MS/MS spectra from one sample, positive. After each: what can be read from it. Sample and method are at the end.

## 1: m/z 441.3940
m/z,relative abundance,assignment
435.7390,3,
354.3664,2,
283.2979,3,
252.0633,3,
147.0650,41,C6H11O4+
129.0547,100,C6H9O3+
111.0443,80,C6H7O2+
109.1015,4,
101.0600,69,C5H9O2+
95.0860,4,
85.1017,8,C6H13+
83.0860,3,
83.0497,5,C5H7O+
71.0862,11,C5H11+
57.0706,14,C4H9+
55.0550,9,C4H7+
ID: Ion C27H53O4+, likely [M+H]+ of C27H52O4; structure open. RT 20.2 min.
Chance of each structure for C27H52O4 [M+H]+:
  CCCCCCCCCCCCCOC(=O)CCCCC(=O)OCCCCCCCC (in silico): 0.14
  other: 0.86

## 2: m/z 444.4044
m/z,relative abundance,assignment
203.1277,100,C10H19O4+
185.1172,11,C10H17O3+
139.1118,19,C9H15O+
121.1014,8,C9H13+
96.9222,11,
82.9454,2,
80.9484,7,
71.0862,18,C5H11+
57.0707,16,C4H9+
ID: Ion C26H54NO4+, likely [M+NH4]+ of C26H50O4; structure open. Class: Fatty Acyls. RT 20.3 min.
Chance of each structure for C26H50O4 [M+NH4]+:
  bis (2ethylhexyl) sebacate, CCCCC(CC)COC(=O)CCCCCCCCC(=O)OCC(CC)CCCC: 0.22
  Dioctyl sebacate, CCCCCCCCOC(=O)CCCCCCCCC(=O)OCCCCCCCC: 0.08
  other: 0.70

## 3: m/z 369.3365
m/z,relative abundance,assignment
295.2993,30,
161.1322,16,C12H17+
149.1326,12,C11H17+
137.1326,16,C10H17+
135.1170,11,C10H15+
125.1327,12,C9H17+
123.1171,37,C9H15+
111.1172,35,C8H15+
109.1015,77,C8H13+
97.1017,70,C7H13+
95.0860,100,C7H11+
85.1017,22,C6H13+
83.0861,63,C6H11+
81.0705,71,C6H9+
71.0862,29,C5H11+
69.0706,41,C5H9+
67.0549,25,C5H7+
57.0707,34,C4H9+
ID: Ion formula C23H45O3+; adduct and structure open. RT 18.7 min.

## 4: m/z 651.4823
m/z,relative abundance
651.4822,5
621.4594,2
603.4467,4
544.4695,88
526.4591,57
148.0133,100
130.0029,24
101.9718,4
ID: Not annotated. RT 19.7 min.

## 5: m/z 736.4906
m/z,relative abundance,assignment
595.4719,28,
311.2577,80,
184.0733,100,C5H15NO4P+
135.1169,24,C10H15+
131.0856,21,C10H11+
121.1014,33,C9H13+
119.0857,18,C9H11+
109.1015,18,C8H13+
104.1074,43,C5H14NO+
95.0860,42,C7H11+
93.0704,28,C7H9+
91.0548,22,C7H7+
83.0861,24,C6H11+
81.0704,34,C6H9+
79.0549,22,C6H7+
69.0706,19,C5H9+
67.0549,25,C5H7+
66.9244,15,
ID: Ion formula C41H71NO8P+; adduct and structure open. Class: Glycerophospholipids. RT 20.7 min.

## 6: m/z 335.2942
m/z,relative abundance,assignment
335.2932,16,C22H39O2+ precursor
289.2519,19,
271.2419,25,C20H31+ (loss of C2H8O2)
173.1325,17,C13H17+
159.1167,17,C12H15+
149.1325,18,C11H17+
135.1167,21,C10H15+
133.1012,14,C10H13+
123.1169,26,C9H15+
121.1013,26,C9H13+
109.1015,55,C8H13+
97.1016,14,C7H13+
95.0860,100,C7H11+
93.0704,17,C7H9+
83.0861,16,C6H11+
81.0704,80,C6H9+
69.0706,17,C5H9+
67.0549,45,C5H7+
ID: Ion formula C22H39O2+; adduct and structure open. RT 19.6 min.

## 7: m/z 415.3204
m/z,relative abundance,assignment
415.3211,68,C27H43O3+ precursor
397.3098,38,
379.2992,26,
369.3168,19,C26H41O+ (loss of CH2O2)
351.3041,22,
190.0710,22,
189.1122,24,
159.1171,25,C12H15+
154.0498,25,
121.1012,16,C9H13+
109.1016,27,C8H13+
107.0860,25,C8H11+
97.1016,51,C7H13+
95.0860,45,C7H11+
81.0705,100,C6H9+
71.0862,28,C5H11+
69.0705,19,C5H9+
57.0707,20,C4H9+
ID: Ion formula C27H43O3+; adduct and structure open. RT 21.0 min.

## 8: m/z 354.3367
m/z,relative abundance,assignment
285.0100,9,
284.2951,2,
265.0139,2,
103.0757,2,
101.0602,2,
97.1014,2,
95.0860,3,
91.0579,10,
90.0555,100,C3H8NO2+
87.0446,2,
83.0860,2,
80.9484,3,
73.0473,3,
69.0705,3,
59.0498,4,
ID: Ion C22H44NO2+, likely [M+H]+ of C22H43NO2; structure open. RT 19.5 min.

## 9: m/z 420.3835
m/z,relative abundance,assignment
415.2511,5,
385.3459,9,
367.3360,12,C27H43+ (loss of 2 H2O + NH3)
237.7702,5,
219.1294,5,
156.9577,5,
150.0267,30,
149.0233,49,
107.0497,6,C7H7O+
89.0603,7,
85.1017,54,C6H13+
72.0895,29,
71.0862,100,C5H11+
57.0707,60,C4H9+
54.9056,5,
ID: Ion formula C27H50NO2+; adduct and structure open. RT 18.9 min.
Chance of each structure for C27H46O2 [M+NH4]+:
  21-phenyl heneicosanoic acid, O=C(O)CCCCCCCCCCCCCCCCCCCCc1ccccc1: 0.15
  other: 0.85

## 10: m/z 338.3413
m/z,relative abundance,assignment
338.3412,69,C22H44NO+ precursor
321.3153,35,C22H41O+ (loss of NH3)
303.3042,45,
149.1325,33,C11H17+
135.1169,49,C10H15+
121.1014,38,C9H13+
114.0916,38,C6H12NO+
111.1171,67,C8H15+
109.1015,48,C8H13+
100.0761,33,C5H10NO+
97.1016,99,C7H13+
95.0860,66,C7H11+
85.1017,33,C6H13+
83.0861,100,C6H11+
81.0705,57,C6H9+
71.0862,52,C5H11+
69.0706,72,C5H9+
57.0707,53,C4H9+
ID: FA 22:1 amide, C22H43NO, [M+H]+ (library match). RT 20.9 min.

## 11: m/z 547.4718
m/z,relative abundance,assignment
547.4713,21,C35H63O4+ precursor
237.2211,26,C16H29O+
149.1324,26,C11H17+
137.1324,19,C10H17+
135.1168,67,C10H15+
123.1170,31,C9H15+
121.1014,75,C9H13+
111.1171,28,C8H15+
109.1015,38,C8H13+
107.0859,28,C8H11+
97.1016,63,C7H13+
95.0860,91,C7H11+
93.0704,32,C7H9+
83.0861,80,C6H11+
81.0704,100,C6H9+
69.0705,88,C5H9+
67.0549,59,C5H7+
55.0550,23,C4H7+
ID: Ion C35H63O4+, likely [M+H-H2O]+ of C35H64O5; structure open. RT 20.9 min.

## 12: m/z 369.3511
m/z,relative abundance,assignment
369.3543,20,C27H45+ precursor
295.2995,25,
137.1326,20,C10H17+
125.1327,13,C9H17+
123.1171,33,C9H15+
111.1171,36,C8H15+
109.1015,63,C8H13+
99.0809,11,
97.1016,72,C7H13+
95.0860,100,C7H11+
85.1018,19,C6H13+
83.0861,58,C6H11+
81.0705,77,C6H9+
71.0863,26,C5H11+
69.0706,43,C5H9+
67.0550,29,C5H7+
57.0707,41,C4H9+
57.0344,11,
ID: Ion formula C27H45+; adduct and structure open. RT 18.7 min.

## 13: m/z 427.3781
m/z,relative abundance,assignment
324.3262,4,
203.1277,100,C10H19O4+
185.1170,8,C10H17O3+
157.1223,3,
149.0962,4,C10H13O+
139.1117,33,C9H15O+
129.0549,3,
121.1014,15,C9H13+
121.0287,4,
111.1172,3,
109.1016,3,
101.0602,3,
97.1017,3,
95.0860,4,C7H11+
81.0705,5,C6H9+
71.0862,26,C5H11+
57.0707,20,C4H9+
ID: Ion C26H51O4+, likely [M+H]+ of C26H50O4; structure open. RT 20.3 min.
Chance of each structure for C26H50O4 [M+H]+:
  bis (2ethylhexyl) sebacate, CCCCC(CC)COC(=O)CCCCCCCCC(=O)OCC(CC)CCCC: 0.11
  Dioctyl sebacate, CCCCCCCCOC(=O)CCCCCCCCC(=O)OCCCCCCCC: 0.08
  other: 0.81

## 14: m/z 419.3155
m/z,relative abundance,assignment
351.7113,3,
268.9339,3,
182.9349,2,
152.0217,2,
149.0233,100,C8H5O3+
148.9788,2,
107.0495,27,C7H7O+
85.1017,47,C6H13+
83.0860,3,
71.0862,77,C5H11+
64.0451,2,
58.0643,2,
57.0707,40,C4H9+
ID: Formula C26H42O4 ([M+H]+), rings plus double bonds: 6. No structure assigned. RT 19.7 min.

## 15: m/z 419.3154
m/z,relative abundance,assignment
167.0338,3,
149.0233,95,C8H5O3+
107.0495,8,C7H7O+
85.1017,56,C6H13+
71.0862,100,C5H11+
57.0707,46,C4H9+
ID: Best formula C26H42O4 as [M+H]+; not identified further. RT 19.2 min.

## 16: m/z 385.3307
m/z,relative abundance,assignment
367.3357,3,
324.3261,8,
135.1170,3,
133.0497,8,C5H9O4+
129.0546,13,C6H9O3+
115.0392,100,C5H7O3+
111.0443,12,C6H7O2+
109.1015,3,
101.0601,13,C5H9O2+
95.0860,5,C7H11+
87.0446,66,C4H7O2+
85.1018,8,C6H13+
83.0861,7,C6H11+
81.0704,3,
71.0863,13,C5H11+
69.0706,3,
67.0177,23,C4H3O+
57.0707,13,C4H9+
ID: Ion C23H45O4+, likely [M+H]+ of C23H44O4; structure open. Class: Fatty Acyls. RT 19.8 min.

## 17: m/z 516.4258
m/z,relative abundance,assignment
355.2838,95,
327.2525,48,
280.2634,4,C18H34NO+
264.2596,2,
263.2560,4,
262.2526,36,
250.2523,3,
155.1430,35,C10H19O+
137.1325,4,C10H17+
127.1118,100,C8H15O+
109.1014,15,C8H13+
95.0859,15,C7H11+
85.1017,9,C6H13+
83.0861,3,
81.0704,11,C6H9+
71.0862,14,C5H11+
67.0550,9,C5H7+
57.0707,64,C4H9+
ID: Ion C29H58NO6+, likely [M+NH4]+ of C29H54O6; structure open. RT 20.9 min.

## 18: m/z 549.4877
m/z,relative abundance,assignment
549.4843,23,C35H65O4+ precursor
137.1325,18,C10H17+
135.1169,34,C10H15+
123.1171,30,C9H15+
121.1014,38,C9H13+
111.1172,21,C8H15+
109.1015,53,C8H13+
97.1016,46,C7H13+
95.0860,100,C7H11+
93.0704,16,C7H9+
85.1018,51,C6H13+
83.0861,72,C6H11+
81.0705,79,C6H9+
71.0863,71,C5H11+
69.0706,58,C5H9+
67.0550,44,C5H7+
57.0707,85,C4H9+
55.0551,16,C4H7+
ID: Ion C35H65O4+, likely [M+H-H2O]+ of C35H66O5; structure open. RT 21.0 min.

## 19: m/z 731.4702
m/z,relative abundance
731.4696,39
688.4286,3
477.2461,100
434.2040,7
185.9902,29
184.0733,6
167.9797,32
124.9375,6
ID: Not annotated. RT 20.1 min.

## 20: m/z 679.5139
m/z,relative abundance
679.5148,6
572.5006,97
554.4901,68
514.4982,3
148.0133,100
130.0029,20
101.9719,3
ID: No annotation. RT 20.9 min.

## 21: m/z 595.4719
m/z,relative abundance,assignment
177.1635,23,C13H21+
159.1168,13,C12H15+
145.1014,14,C11H13+
135.1169,26,C10H15+
131.0854,20,C10H11+
121.1014,45,C9H13+
119.0856,17,C9H11+
109.1015,16,C8H13+
107.0859,47,C8H11+
97.0652,19,C6H9O+
95.0860,57,C7H11+
93.0704,100,C7H9+
91.0547,19,C7H7+
81.0705,50,C6H9+
79.0548,47,C6H7+
69.0706,18,C5H9+
67.0549,44,C5H7+
57.0707,25,C4H9+
ID: Ion formula C39H63O4+; adduct and structure open. RT 19.6 min.

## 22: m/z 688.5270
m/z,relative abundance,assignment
184.0733,100,C5H15NO4P+
169.9953,15,
151.9848,4,
86.0970,4,C5H12N+
ID: Level 3: PC O-30:2 | C38H74NO7P | [M+H]+. RT 20.5 min.

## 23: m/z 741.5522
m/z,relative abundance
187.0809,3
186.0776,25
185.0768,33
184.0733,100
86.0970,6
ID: Unknown. RT 20.6 min.

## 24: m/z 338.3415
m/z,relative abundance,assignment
338.3414,72,C22H44NO+ precursor
321.3153,42,C22H41O+ (loss of NH3)
303.3042,49,
149.1326,40,C11H17+
135.1169,44,C10H15+
121.1015,28,C9H13+
114.0916,38,C6H12NO+
111.1173,52,C8H15+
109.1014,33,C8H13+
101.0602,26,
97.1017,87,C7H13+
95.0860,61,C7H11+
85.1017,27,C6H13+
83.0861,100,C6H11+
81.0705,46,C6H9+
71.0862,37,C5H11+
69.0706,53,C5H9+
57.0707,49,C4H9+
ID: Ion formula C22H44NO+; adduct and structure open. RT 18.7 min.

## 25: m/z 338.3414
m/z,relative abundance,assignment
338.3413,67,C22H44NO+ precursor
321.3147,34,
303.3043,50,
149.1325,40,C11H17+
135.1169,45,C10H15+
121.1014,37,C9H13+
114.0917,41,C6H12NO+
111.1172,57,C8H15+
109.1015,41,C8H13+
100.0761,27,C5H10NO+
97.1016,89,C7H13+
95.0860,54,C7H11+
85.1017,29,C6H13+
83.0861,100,C6H11+
81.0704,48,C6H9+
71.0862,46,C5H11+
69.0705,64,C5H9+
57.0707,54,C4H9+
ID: FA 22:1 amide, C22H43NO, [M+H]+ (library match). RT 19.2 min.

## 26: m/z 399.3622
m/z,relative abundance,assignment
399.3617,55,C28H47O+ precursor
381.3504,31,
296.2948,52,
173.1324,24,C13H17+
147.1167,30,C11H15+
147.0651,36,
135.1169,24,C10H15+
129.0547,82,
111.0443,63,
109.1016,32,C8H13+
107.0858,25,C8H11+
101.0601,51,
97.1016,27,C7H13+
95.0860,65,C7H11+
85.1017,57,C6H13+
81.0705,41,C6H9+
71.0862,100,C5H11+
57.0707,57,C4H9+
ID: Ion formula C28H47O+; adduct and structure open. RT 19.5 min.
Chance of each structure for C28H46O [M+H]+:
  ergosta-5,7-dien-3betabeta-ol, CC(C)C(C)CCC(C)C1CCC2C3=CC=C4CC(O)CCC4(C)C3CCC21C: 0.08
  22-Dihydroergocalciferol, C=C1CCC(O)CC1=CC=C1CCCC2(C)C1CCC2C(C)CCC(C)C(C)C: 0.07
  4alpha-methyl-5alpha-cholest-7-en-3-one, CC(C)CCCC(C)C1CCC2C3=CCC4C(C)C(=O)CCC4(C)C3CCC21C: 0.04
  other: 0.81

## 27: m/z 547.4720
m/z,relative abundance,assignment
547.4720,25,C35H63O4+ precursor
237.2210,28,C16H29O+
149.1324,31,C11H17+
137.1324,19,C10H17+
135.1168,65,C10H15+
123.1170,31,C9H15+
121.1014,75,C9H13+
111.1171,28,C8H15+
109.1015,38,C8H13+
107.0858,27,C8H11+
97.1016,68,C7H13+
95.0860,89,C7H11+
93.0703,32,C7H9+
83.0860,75,C6H11+
81.0704,100,C6H9+
69.0705,86,C5H9+
67.0549,59,C5H7+
55.0550,23,C4H7+
ID: Ion formula C35H63O4+; adduct and structure open. RT 19.9 min.

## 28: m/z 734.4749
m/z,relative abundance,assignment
335.2583,18,C21H35O3+
333.2420,21,
184.0733,100,C5H15NO4P+
177.1638,19,C13H21+
175.1483,29,C13H19+
147.1167,18,C11H15+
129.0547,18,C6H9O3+
121.1015,44,C9H13+
119.0857,34,C9H11+
109.1015,18,C8H13+
107.0859,41,C8H11+
95.0860,42,C7H11+
93.0704,62,C7H9+
91.0547,24,C7H7+
81.0705,42,C6H9+
80.9484,18,
79.0547,24,C6H7+
67.0549,30,C5H7+
ID: Ion formula C41H69NO8P+; adduct and structure open. RT 20.1 min.

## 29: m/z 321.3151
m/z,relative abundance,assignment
321.3148,100,C22H41O+ precursor
303.3043,50,
149.1325,23,C11H17+
135.1169,31,C10H15+
123.1171,32,C9H15+
121.1014,27,C9H13+
111.1172,50,C8H15+
109.1015,56,C8H13+
97.1016,89,C7H13+
95.0860,75,C7H11+
85.1017,15,C6H13+
83.0861,86,C6H11+
81.0704,60,C6H9+
71.0862,26,C5H11+
69.0705,75,C5H9+
67.0549,22,C5H7+
57.0707,34,C4H9+
55.0550,16,C4H7+
ID: Ion formula C22H41O+; adduct and structure open. Possibly formed in the source. RT 18.8 min.

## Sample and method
Species named by the depositors: Bathymodiolus antarcticus|1684310
Mass spectrometer: Q Exactive
Preparation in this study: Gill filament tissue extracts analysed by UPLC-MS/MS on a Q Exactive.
Material: gill filament
Project: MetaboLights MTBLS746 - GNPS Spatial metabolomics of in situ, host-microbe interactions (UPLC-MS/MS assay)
